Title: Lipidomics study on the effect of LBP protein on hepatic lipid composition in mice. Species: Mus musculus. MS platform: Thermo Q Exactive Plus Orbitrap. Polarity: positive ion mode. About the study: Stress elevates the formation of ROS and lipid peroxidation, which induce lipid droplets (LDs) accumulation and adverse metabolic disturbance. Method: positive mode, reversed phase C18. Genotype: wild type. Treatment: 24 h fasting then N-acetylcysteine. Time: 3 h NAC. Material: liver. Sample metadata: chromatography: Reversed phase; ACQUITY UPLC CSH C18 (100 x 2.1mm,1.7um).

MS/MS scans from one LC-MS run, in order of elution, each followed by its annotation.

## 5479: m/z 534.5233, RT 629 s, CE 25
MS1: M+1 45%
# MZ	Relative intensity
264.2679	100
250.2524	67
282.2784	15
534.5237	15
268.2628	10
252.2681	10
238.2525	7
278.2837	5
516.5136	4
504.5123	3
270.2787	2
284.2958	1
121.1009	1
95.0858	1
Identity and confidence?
Peaks explained: 282.2784 C18H36NO+, 268.2628 C17H34NO+, 264.2679 C18H34N+, 252.2681 C17H34N+, 250.2524 C17H32N+, 238.2525 C16H32N+. Ion formula C35H68NO2+; adduct and structure open. Likely class: Sphingolipids. Estimated probability 1.00.

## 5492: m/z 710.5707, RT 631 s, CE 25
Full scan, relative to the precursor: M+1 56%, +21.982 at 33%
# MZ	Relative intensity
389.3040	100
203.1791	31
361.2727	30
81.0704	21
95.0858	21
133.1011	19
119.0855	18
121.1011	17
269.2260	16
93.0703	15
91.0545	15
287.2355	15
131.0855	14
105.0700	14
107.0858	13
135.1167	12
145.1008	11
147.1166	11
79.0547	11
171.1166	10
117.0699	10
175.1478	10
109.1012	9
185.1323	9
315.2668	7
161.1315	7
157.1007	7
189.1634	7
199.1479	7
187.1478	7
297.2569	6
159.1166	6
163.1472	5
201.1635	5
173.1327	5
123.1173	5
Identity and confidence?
Assigned ions: 389.3040 C25H41O3+, 361.2727 C23H37O3+, 203.1791 C15H23+, 81.0704 C6H9+. Lipid: DG 20:4_22:4 (C45H72O5, [M+NH4]+). Double-bond positions are not determined.

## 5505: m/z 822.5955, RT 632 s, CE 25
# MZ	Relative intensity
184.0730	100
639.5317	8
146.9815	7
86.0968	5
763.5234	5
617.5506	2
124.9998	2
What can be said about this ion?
Ion formula C45H86NNaO8P+; adduct and structure open. Likely class: Glycerophospholipids. Another ion of the same compound would help confirm this. Estimated probability 0.97.

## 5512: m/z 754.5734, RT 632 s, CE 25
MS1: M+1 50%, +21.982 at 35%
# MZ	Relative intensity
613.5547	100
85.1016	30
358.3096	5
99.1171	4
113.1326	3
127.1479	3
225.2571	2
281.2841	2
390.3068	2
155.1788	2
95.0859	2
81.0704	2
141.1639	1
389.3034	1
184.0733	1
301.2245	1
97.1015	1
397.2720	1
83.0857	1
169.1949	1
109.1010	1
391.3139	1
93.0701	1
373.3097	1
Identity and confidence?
Peaks explained: 613.5547 C41H73O3+, 358.3096 C24H40NO+, 85.1016 C6H13+. Ion formula C43H81NO7P+; adduct and structure open. Likely class: Glycerophospholipids. Estimated probability 0.99.

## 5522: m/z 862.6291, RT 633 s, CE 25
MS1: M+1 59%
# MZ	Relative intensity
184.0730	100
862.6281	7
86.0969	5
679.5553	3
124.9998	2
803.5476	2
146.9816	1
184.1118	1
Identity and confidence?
Fragments: 184.0730 C5H15NO4P+, 86.0969 C5H12N+. Lipid: PC 42:6 (C50H88NO8P, [M+H]+). Sum composition; the individual chains are not resolved.
